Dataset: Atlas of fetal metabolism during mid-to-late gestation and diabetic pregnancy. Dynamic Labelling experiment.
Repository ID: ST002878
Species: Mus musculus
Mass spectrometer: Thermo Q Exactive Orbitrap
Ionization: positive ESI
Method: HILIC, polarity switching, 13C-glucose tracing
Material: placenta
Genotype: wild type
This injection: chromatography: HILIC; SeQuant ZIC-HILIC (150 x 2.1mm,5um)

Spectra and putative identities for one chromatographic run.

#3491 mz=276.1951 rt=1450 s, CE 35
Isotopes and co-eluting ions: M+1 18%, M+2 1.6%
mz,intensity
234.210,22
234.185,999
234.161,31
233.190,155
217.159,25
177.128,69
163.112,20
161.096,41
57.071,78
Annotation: Ion formula C17H26NO2+; adduct and structure open.
Peak formulas, by exact mass: 57.071 C4H9+; 161.096 C11H13O+; 177.128 C12H17O+; 233.190 C16H25O+; 234.185 C15H24NO+

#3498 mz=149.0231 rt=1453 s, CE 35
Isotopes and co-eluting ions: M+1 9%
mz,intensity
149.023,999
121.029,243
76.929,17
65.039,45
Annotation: Ion formula C8H5O3+; adduct and structure open.
Peak formulas, by exact mass: 65.039 C5H5+; 121.029 C7H5O2+; 149.023 C8H5O3+ precursor

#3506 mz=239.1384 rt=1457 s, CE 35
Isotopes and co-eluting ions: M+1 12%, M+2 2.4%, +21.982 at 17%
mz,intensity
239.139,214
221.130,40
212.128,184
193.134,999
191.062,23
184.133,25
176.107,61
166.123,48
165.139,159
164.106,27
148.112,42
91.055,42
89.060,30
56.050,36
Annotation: Ion formula C12H19N2O3+; adduct and structure open. Class: Carboxylic acids and derivatives.
Structure candidates for C12H18N2O3 [M+H]+, most likely first: O=C(O)C1C2CNCC(C2)C2CCCC(=O)N21 0.04; 2-amino-6-(2-formyl-5-methylpyrrol-1-yl)hexanoic acid, Cc1ccc(C=O)n1CCCCC(N)C(=O)O (in silico) 0.04; O=C(O)C1CC2(CN1)CC1(CCCC1)NC2=O 0.03; other 0.89
Peak formulas, by exact mass: 91.055 C7H7+; 148.112 C10H14N+; 165.139 C10H17N2+; 166.123 C10H16NO+; 176.107 C11H14NO+; 193.134 C11H17N2O+; 212.128 C11H18NO3+; 239.139 C12H19N2O3+ precursor

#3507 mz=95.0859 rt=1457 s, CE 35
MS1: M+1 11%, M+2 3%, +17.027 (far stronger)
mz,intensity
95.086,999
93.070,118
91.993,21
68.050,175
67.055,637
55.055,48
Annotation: Ion formula C7H11+; adduct and structure open. May be an in-source fragment.
Peak formulas, by exact mass: 55.055 C4H7+; 67.055 C5H7+; 95.086 C7H11+ precursor

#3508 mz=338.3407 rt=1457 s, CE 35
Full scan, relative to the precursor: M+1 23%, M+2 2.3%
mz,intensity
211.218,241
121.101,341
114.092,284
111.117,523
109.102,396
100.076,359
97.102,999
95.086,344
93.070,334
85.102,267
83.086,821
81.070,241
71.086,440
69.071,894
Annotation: [M+H]+ of C22H43NO. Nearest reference: FA 22:1 amide; the fit is partial. (fatty acid amide).
Peak formulas, by exact mass: 69.071 C5H9+; 71.086 C5H11+; 81.070 C6H9+; 83.086 C6H11+; 85.102 C6H13+; 93.070 C7H9+; 95.086 C7H11+; 97.102 C7H13+; 100.076 C5H10NO+; 109.102 C8H13+; 111.117 C8H15+; 114.092 C6H12NO+; 121.101 C9H13+

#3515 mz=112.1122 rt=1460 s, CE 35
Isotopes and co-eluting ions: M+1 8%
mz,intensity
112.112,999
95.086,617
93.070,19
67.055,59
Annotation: Ion formula C7H14N+; adduct and structure open.
Peak formulas, by exact mass: 67.055 C5H7+; 95.086 C7H11+; 112.112 C7H14N+ precursor

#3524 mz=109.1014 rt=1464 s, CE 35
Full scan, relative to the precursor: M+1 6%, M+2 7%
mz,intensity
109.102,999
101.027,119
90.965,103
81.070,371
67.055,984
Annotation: Ion formula C8H13+; adduct and structure open.
Peak formulas, by exact mass: 67.055 C5H7+; 81.070 C6H9+; 109.102 C8H13+ precursor

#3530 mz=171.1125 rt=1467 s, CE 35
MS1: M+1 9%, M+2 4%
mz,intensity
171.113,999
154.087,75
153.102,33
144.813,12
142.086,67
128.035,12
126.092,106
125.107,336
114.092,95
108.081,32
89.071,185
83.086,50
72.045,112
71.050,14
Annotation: Ion formula C8H15N2O2+; adduct and structure open.
Peak formulas, by exact mass: 71.050 C4H7O+; 72.045 C3H6NO+; 83.086 C6H11+; 89.071 C3H9N2O+; 108.081 C7H10N+; 114.092 C6H12NO+; 125.107 C7H13N2+; 126.092 C7H12NO+; 142.086 C7H12NO2+; 153.102 C8H13N2O+; 154.087 C8H12NO2+; 171.113 C8H15N2O2+ precursor

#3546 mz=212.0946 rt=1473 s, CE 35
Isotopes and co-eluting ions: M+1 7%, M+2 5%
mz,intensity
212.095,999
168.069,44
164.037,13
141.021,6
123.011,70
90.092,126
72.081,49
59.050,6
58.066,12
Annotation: Ion formula C7H18NO4S+; adduct and structure open. Class: Organic sulfonic acids and derivatives.
Peak formulas, by exact mass: 58.066 C3H8N+; 59.050 C3H7O+; 72.081 C4H10N+; 90.092 C4H12NO+; 123.011 C3H7O3S+; 141.021 C3H9O4S+; 164.037 C5H10NO3S+; 168.069 C5H14NO3S+; 212.095 C7H18NO4S+ precursor

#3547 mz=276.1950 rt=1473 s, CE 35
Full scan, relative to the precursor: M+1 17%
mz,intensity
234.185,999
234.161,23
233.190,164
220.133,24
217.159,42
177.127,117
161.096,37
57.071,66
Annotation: Ion formula C17H26NO2+; adduct and structure open.
Peak formulas, by exact mass: 57.071 C4H9+; 177.127 C12H17O+; 217.159 C15H21O+; 233.190 C16H25O+; 234.185 C15H24NO+

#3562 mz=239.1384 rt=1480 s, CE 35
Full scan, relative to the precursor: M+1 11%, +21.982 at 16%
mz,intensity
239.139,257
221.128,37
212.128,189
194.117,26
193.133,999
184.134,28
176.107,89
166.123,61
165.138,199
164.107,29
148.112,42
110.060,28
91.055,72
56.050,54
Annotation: Ion formula C12H19N2O3+; adduct and structure open. Class: Carboxylic acids and derivatives.
Structure candidates for C12H18N2O3 [M+H]+, most likely first: O=C(O)C1C2CNCC(C2)C2CCCC(=O)N21 0.04; 2-amino-6-(2-formyl-5-methylpyrrol-1-yl)hexanoic acid, Cc1ccc(C=O)n1CCCCC(N)C(=O)O (in silico) 0.04; O=C(O)C1CC2(CN1)CC1(CCCC1)NC2=O 0.03; other 0.89
Peak formulas, by exact mass: 56.050 C3H6N+; 91.055 C7H7+; 148.112 C10H14N+; 165.138 C10H17N2+; 166.123 C10H16NO+; 176.107 C11H14NO+; 193.133 C11H17N2O+; 212.128 C11H18NO3+; 239.139 C12H19N2O3+ precursor

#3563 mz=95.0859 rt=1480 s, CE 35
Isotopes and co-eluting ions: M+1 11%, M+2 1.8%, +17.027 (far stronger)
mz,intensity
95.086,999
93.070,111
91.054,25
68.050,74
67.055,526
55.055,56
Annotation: Ion formula C7H11+; adduct and structure open. May be an in-source fragment.
Peak formulas, by exact mass: 55.055 C4H7+; 67.055 C5H7+; 95.086 C7H11+ precursor

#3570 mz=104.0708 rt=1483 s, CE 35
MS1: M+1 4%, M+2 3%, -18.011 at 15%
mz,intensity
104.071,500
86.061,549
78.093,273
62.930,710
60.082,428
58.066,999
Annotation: Ion formula C4H10NO2+; adduct and structure open.
Structure candidates for C4H9NO2 [M+H]+, most likely first: 1-hydroxy-1-(methylamino)propan-2-one, CNC(O)C(C)=O 0.06; 3-amino-1-hydroxybutan-2-one, CC(N)C(=O)CO 0.05; other 0.89
Peak formulas, by exact mass: 58.066 C3H8N+; 60.082 C3H10N+; 86.061 C4H8NO+; 104.071 C4H10NO2+ precursor

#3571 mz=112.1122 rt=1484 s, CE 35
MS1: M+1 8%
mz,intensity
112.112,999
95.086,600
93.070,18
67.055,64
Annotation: Ion formula C7H14N+; adduct and structure open.
Peak formulas, by exact mass: 67.055 C5H7+; 95.086 C7H11+; 112.112 C7H14N+ precursor

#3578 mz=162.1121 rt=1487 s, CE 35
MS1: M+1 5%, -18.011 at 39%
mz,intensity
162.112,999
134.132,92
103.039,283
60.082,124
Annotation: Ion formula C7H16NO3+; adduct and structure open.
Peak formulas, by exact mass: 60.082 C3H10N+; 103.039 C4H7O3+; 162.112 C7H16NO3+ precursor

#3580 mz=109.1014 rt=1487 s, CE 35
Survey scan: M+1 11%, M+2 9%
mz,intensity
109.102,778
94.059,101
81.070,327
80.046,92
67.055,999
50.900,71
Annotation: Ion formula C8H13+; adduct and structure open.
Peak formulas, by exact mass: 67.055 C5H7+; 81.070 C6H9+; 109.102 C8H13+ precursor

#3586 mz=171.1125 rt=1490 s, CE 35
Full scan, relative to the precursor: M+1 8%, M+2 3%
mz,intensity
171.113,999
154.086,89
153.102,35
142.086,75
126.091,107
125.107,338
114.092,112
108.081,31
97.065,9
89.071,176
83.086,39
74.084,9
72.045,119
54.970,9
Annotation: Ion formula C8H15N2O2+; adduct and structure open.
Peak formulas, by exact mass: 72.045 C3H6NO+; 83.086 C6H11+; 89.071 C3H9N2O+; 108.081 C7H10N+; 114.092 C6H12NO+; 125.107 C7H13N2+; 126.091 C7H12NO+; 142.086 C7H12NO2+; 153.102 C8H13N2O+; 154.086 C8H12NO2+; 171.113 C8H15N2O2+ precursor

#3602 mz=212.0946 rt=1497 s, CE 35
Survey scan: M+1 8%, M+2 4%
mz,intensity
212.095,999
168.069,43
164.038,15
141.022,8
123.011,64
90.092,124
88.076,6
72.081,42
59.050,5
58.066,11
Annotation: Ion formula C7H18NO4S+; adduct and structure open. Class: Organic sulfonic acids and derivatives.
Peak formulas, by exact mass: 58.066 C3H8N+; 59.050 C3H7O+; 72.081 C4H10N+; 88.076 C4H10NO+; 90.092 C4H12NO+; 123.011 C3H7O3S+; 141.022 C3H9O4S+; 164.038 C5H10NO3S+; 168.069 C5H14NO3S+; 212.095 C7H18NO4S+ precursor

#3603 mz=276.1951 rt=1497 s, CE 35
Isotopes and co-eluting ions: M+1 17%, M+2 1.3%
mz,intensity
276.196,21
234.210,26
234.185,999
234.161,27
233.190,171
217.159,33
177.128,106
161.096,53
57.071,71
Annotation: Ion formula C17H26NO2+; adduct and structure open.
Structure candidates for C17H25NO2 [M+H]+, most likely first: CC(C)(C)c1cc(C2CC(=O)N2)cc(C(C)(C)C)c1O (in silico) 0.10; 3-(3,5-ditert-butyl-2-hydroxyphenyl)prop-2-enamide, CC(C)(C)c1cc(C=CC(N)=O)c(O)c(C(C)(C)C)c1 0.03; other 0.87
Peak formulas, by exact mass: 57.071 C4H9+; 161.096 C11H13O+; 177.128 C12H17O+; 233.190 C16H25O+; 234.185 C15H24NO+; 276.196 C17H26NO2+ precursor

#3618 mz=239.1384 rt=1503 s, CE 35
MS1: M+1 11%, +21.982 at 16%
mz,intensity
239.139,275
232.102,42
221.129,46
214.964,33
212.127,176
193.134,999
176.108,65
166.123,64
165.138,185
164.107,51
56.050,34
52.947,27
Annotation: Ion formula C12H19N2O3+; adduct and structure open. Class: Carboxylic acids and derivatives.
Structure candidates for C12H18N2O3 [M+H]+, most likely first: O=C(O)C1C2CNCC(C2)C2CCCC(=O)N21 0.04; 2-amino-6-(2-formyl-5-methylpyrrol-1-yl)hexanoic acid, Cc1ccc(C=O)n1CCCCC(N)C(=O)O (in silico) 0.04; O=C(O)C1CC2(CN1)CC1(CCCC1)NC2=O 0.03; other 0.89
Peak formulas, by exact mass: 164.107 C10H14NO+; 165.138 C10H17N2+; 166.123 C10H16NO+; 176.108 C11H14NO+; 193.134 C11H17N2O+; 212.127 C11H18NO3+; 221.129 C12H17N2O2+; 239.139 C12H19N2O3+ precursor

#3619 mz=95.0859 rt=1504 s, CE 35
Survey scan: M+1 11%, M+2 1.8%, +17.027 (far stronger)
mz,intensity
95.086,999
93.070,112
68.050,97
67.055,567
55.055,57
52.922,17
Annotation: Ion formula C7H11+; adduct and structure open. May be an in-source fragment.
Peak formulas, by exact mass: 55.055 C4H7+; 67.055 C5H7+; 95.086 C7H11+ precursor

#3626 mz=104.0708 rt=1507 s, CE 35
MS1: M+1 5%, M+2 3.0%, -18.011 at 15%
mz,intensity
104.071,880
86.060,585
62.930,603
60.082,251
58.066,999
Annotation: Ion formula C4H10NO2+; adduct and structure open.
Peak formulas, by exact mass: 58.066 C3H8N+; 60.082 C3H10N+; 86.060 C4H8NO+; 104.071 C4H10NO2+ precursor

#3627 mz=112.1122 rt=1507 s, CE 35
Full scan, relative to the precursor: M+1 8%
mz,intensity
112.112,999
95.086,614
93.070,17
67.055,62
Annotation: Ion formula C7H14N+; adduct and structure open.
Peak formulas, by exact mass: 67.055 C5H7+; 95.086 C7H11+; 112.112 C7H14N+ precursor

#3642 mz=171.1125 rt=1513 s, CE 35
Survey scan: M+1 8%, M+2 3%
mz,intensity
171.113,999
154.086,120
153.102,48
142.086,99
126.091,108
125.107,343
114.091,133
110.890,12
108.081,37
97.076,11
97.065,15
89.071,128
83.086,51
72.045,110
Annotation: Ion formula C8H15N2O2+; adduct and structure open.
Peak formulas, by exact mass: 72.045 C3H6NO+; 83.086 C6H11+; 89.071 C3H9N2O+; 97.065 C6H9O+; 108.081 C7H10N+; 114.091 C6H12NO+; 125.107 C7H13N2+; 126.091 C7H12NO+; 142.086 C7H12NO2+; 153.102 C8H13N2O+; 154.086 C8H12NO2+; 171.113 C8H15N2O2+ precursor

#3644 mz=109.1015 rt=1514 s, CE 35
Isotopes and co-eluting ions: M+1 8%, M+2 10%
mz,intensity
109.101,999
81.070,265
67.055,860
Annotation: Ion formula C8H13+; adduct and structure open.
Peak formulas, by exact mass: 67.055 C5H7+; 81.070 C6H9+; 109.101 C8H13+ precursor

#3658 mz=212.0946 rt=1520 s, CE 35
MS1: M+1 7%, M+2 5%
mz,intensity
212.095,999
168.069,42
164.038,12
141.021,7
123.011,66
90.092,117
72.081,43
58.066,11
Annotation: Ion formula C7H18NO4S+; adduct and structure open. Class: Organic sulfonic acids and derivatives.
Peak formulas, by exact mass: 58.066 C3H8N+; 72.081 C4H10N+; 90.092 C4H12NO+; 123.011 C3H7O3S+; 141.021 C3H9O4S+; 164.038 C5H10NO3S+; 168.069 C5H14NO3S+; 212.095 C7H18NO4S+ precursor

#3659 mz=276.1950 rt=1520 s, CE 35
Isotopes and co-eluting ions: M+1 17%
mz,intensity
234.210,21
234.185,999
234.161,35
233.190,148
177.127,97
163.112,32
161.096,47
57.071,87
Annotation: Ion formula C17H26NO2+; adduct and structure open.
Peak formulas, by exact mass: 57.071 C4H9+; 161.096 C11H13O+; 177.127 C12H17O+; 233.190 C16H25O+; 234.185 C15H24NO+

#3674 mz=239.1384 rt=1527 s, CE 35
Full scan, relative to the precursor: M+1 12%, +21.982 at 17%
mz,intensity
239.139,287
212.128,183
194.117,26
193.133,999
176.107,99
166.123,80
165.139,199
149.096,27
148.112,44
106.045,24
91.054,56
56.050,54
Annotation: Ion formula C12H19N2O3+; adduct and structure open. Class: Carboxylic acids and derivatives.
Structure candidates for C12H18N2O3 [M+H]+, most likely first: O=C(O)C1C2CNCC(C2)C2CCCC(=O)N21 0.04; 2-amino-6-(2-formyl-5-methylpyrrol-1-yl)hexanoic acid, Cc1ccc(C=O)n1CCCCC(N)C(=O)O (in silico) 0.04; O=C(O)C1CC2(CN1)CC1(CCCC1)NC2=O 0.03; other 0.89
Peak formulas, by exact mass: 56.050 C3H6N+; 91.054 C7H7+; 148.112 C10H14N+; 165.139 C10H17N2+; 166.123 C10H16NO+; 176.107 C11H14NO+; 193.133 C11H17N2O+; 212.128 C11H18NO3+; 239.139 C12H19N2O3+ precursor

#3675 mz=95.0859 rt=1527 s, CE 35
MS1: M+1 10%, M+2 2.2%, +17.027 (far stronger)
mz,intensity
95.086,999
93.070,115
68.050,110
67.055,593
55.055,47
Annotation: Ion formula C7H11+; adduct and structure open. May be an in-source fragment.
Peak formulas, by exact mass: 55.055 C4H7+; 67.055 C5H7+; 95.086 C7H11+ precursor

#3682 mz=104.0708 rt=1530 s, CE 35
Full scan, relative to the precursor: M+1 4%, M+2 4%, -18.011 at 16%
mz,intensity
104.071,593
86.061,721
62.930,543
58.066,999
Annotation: Ion formula C4H10NO2+; adduct and structure open.
Structure candidates for C4H9NO2 [M+H]+, most likely first: 1-amino-1-hydroxybutan-2-one, CCC(=O)C(N)O 0.12; other 0.88
Peak formulas, by exact mass: 58.066 C3H8N+; 86.061 C4H8NO+; 104.071 C4H10NO2+ precursor

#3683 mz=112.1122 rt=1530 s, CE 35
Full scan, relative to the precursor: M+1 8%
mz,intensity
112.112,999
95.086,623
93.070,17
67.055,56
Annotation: Ion formula C7H14N+; adduct and structure open.
Peak formulas, by exact mass: 67.055 C5H7+; 95.086 C7H11+; 112.112 C7H14N+ precursor

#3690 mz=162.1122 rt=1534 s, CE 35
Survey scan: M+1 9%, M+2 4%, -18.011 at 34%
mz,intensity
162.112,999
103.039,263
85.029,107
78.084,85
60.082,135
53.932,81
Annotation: Ion formula C7H16NO3+; adduct and structure open.
Peak formulas, by exact mass: 60.082 C3H10N+; 85.029 C4H5O2+; 103.039 C4H7O3+; 162.112 C7H16NO3+ precursor

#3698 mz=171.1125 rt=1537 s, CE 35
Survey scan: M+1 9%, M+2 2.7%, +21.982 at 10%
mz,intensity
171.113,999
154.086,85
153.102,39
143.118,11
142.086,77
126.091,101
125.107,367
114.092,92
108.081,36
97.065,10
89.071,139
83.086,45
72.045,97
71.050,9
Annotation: Ion formula C8H15N2O2+; adduct and structure open.
Peak formulas, by exact mass: 72.045 C3H6NO+; 83.086 C6H11+; 89.071 C3H9N2O+; 108.081 C7H10N+; 114.092 C6H12NO+; 125.107 C7H13N2+; 126.091 C7H12NO+; 142.086 C7H12NO2+; 153.102 C8H13N2O+; 154.086 C8H12NO2+; 171.113 C8H15N2O2+ precursor
